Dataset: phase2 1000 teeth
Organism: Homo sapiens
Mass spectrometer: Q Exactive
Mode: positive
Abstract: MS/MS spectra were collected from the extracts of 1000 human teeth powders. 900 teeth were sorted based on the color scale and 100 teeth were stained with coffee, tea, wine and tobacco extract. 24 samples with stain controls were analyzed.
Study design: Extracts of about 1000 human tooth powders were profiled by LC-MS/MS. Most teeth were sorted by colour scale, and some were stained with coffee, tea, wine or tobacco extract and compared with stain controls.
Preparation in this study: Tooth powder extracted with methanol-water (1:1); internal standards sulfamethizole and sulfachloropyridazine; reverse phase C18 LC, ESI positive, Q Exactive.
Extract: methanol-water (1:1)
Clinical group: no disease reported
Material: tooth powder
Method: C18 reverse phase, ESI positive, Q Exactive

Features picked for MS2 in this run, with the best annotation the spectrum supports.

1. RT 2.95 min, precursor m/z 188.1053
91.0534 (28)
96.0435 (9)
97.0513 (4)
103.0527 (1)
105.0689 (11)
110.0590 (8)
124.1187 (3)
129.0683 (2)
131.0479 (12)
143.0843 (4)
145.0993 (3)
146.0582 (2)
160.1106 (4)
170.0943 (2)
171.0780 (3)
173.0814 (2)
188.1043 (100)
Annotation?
Composition C12H14NO+; not identified further. Confidence 0.99.
Peaks:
  91.0534 C7H7+ (loss of C5H7NO)
  96.0435 C5H6NO+ (loss of C7H8)
  103.0527 C8H7+ (loss of C4H7NO)
  105.0689 C8H9+ (loss of C4H5NO)
  110.0590 C6H8NO+ (loss of C6H6)
  129.0683 C10H9+ (loss of C2H5NO)
  131.0479 C9H7O+ (loss of C3H7N)
  143.0843 C11H11+ (loss of CH3NO)
  145.0993 C11H13+ (loss of HNCO)
  146.0582 C9H8NO+ (loss of C3H6)
  160.1106 C11H14N+ (loss of CO)
  170.0943 C12H12N+ (loss of H2O)
  171.0780 C12H11O+ (loss of NH3)
  188.1043 C12H14NO+ precursor

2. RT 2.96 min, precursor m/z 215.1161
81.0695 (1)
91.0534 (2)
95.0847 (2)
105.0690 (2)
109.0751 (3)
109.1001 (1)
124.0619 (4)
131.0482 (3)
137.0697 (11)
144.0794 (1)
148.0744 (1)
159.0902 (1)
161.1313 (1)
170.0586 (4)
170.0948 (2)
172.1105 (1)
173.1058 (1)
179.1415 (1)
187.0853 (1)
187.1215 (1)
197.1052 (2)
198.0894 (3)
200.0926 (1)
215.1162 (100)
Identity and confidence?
Likely formula C13H14N2O ([M+H]+, ion C13H15N2O+). Confidence 0.83.
Peaks:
  81.0695 C6H9+ (loss of C7H6N2O)
  91.0534 C7H7+ (loss of C6H8N2O)
  95.0847 C7H11+ (loss of C6H4N2O)
  105.0690 C8H9+ (loss of C5H6N2O)
  109.0751 C6H9N2+ (loss of C7H6O)
  124.0619 C6H8N2O+•
  131.0482 C9H7O+ (loss of C4H8N2)
  137.0697 C7H9N2O+ (loss of C6H6)
  144.0794 C10H10N+ (loss of C3H5NO)
  148.0744 C9H10NO+ (loss of C4H5N)
  159.0902 C10H11N2+ (loss of C3H4O)
  170.0586 C11H8NO+ (loss of C2H7N)
  170.0948 C12H12N+ (loss of CH3NO)
  172.1105 C12H14N+ (loss of HNCO)
  173.1058 C11H13N2+ (loss of C2H2O)
  187.0853 C11H11N2O+ (loss of C2H4)
  187.1215 C12H15N2+ (loss of CO)
  197.1052 C13H13N2+ (loss of H2O)
  198.0894 C13H12NO+ (loss of NH3)
  200.0926 C12H12N2O+•
  215.1162 C13H15N2O+ precursor

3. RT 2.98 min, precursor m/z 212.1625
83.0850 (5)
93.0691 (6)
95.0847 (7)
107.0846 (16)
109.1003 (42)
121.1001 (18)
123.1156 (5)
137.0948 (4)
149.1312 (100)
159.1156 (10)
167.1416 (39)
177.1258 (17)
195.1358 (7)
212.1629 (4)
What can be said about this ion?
Composition C12H22NO2+; not identified further. Confidence 1.00.
Peaks:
  83.0850 C6H11+ (loss of C6H11NO2)
  93.0691 C7H9+ (loss of C5H13NO2)
  95.0847 C7H11+ (loss of C5H11NO2)
  107.0846 C8H11+ (loss of C4H11NO2)
  109.1003 C8H13+ (loss of C4H9NO2)
  121.1001 C9H13+ (loss of C3H9NO2)
  123.1156 C9H15+ (loss of C3H7NO2)
  137.0948 C9H13O+ (loss of C3H9NO)
  149.1312 C11H17+ (loss of CH5NO2)
  159.1156 C12H15+ (loss of 2 H2O + NH3)
  167.1416 C11H19O+ (loss of CH3NO)
  177.1258 C12H17O+ (loss of H2O + NH3)
  195.1358 C12H19O2+ (loss of NH3)
  212.1629 C12H22NO2+ precursor

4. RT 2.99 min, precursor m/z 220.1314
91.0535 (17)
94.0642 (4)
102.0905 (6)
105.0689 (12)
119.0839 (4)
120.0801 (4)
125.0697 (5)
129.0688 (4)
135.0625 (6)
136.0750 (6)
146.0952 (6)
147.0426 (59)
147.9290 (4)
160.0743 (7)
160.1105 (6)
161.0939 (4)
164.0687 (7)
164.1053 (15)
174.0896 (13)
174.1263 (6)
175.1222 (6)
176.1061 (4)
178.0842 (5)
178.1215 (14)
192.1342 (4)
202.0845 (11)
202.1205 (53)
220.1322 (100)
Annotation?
Composition C13H18NO2+; not identified further. Confidence 0.97.
Peaks:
  91.0535 C7H7+ (loss of C6H11NO2)
  94.0642 C6H8N+ (loss of C7H10O2)
  102.0905 C5H12NO+ (loss of C8H6O)
  105.0689 C8H9+ (loss of C5H9NO2)
  119.0839 C9H11+ (loss of C4H7NO2)
  120.0801 C8H10N+ (loss of C5H8O2)
  129.0688 C10H9+ (loss of C3H9NO2)
  136.0750 C8H10NO+ (loss of C5H8O)
  146.0952 C10H12N+ (loss of C3H6O2)
  147.0426 C9H7O2+ (loss of C4H11N)
  160.0743 C10H10NO+ (loss of C3H8O)
  160.1105 C11H14N+ (loss of C2H4O2)
  161.0939 C11H13O+ (loss of C2H5NO)
  164.0687 C9H10NO2+ (loss of C4H8)
  164.1053 C10H14NO+ (loss of C3H4O)
  174.0896 C11H12NO+ (loss of C2H6O)
  174.1263 C12H16N+ (loss of CH2O2)
  176.1061 C11H14NO+ (loss of C2H4O)
  178.0842 C10H12NO2+ (loss of C3H6)
  178.1215 C11H16NO+ (loss of C2H2O)
  202.1205 C13H16NO+ (loss of H2O)
  220.1322 C13H18NO2+ precursor

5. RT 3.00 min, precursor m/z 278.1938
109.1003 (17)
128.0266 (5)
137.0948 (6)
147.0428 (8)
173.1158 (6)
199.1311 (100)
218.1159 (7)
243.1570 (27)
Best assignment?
Likely formula C13H24O5 ([M+NH4]+, ion C13H28NO5+). Confidence 1.00.
Chance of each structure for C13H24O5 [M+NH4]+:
  0.13 O=CCCCCCCCC(=O)OCCOCCO (in silico)
  0.87 none of these
Peaks:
  109.1003 C8H13+ (loss of C5H15NO5)
  137.0948 C9H13O+ (loss of C4H15NO4)
  173.1158 C9H17O3+ (loss of C4H11NO2)
  199.1311 C11H19O3+ (loss of C2H9NO2)
  243.1570 C13H23O4+ (loss of H2O + NH3)
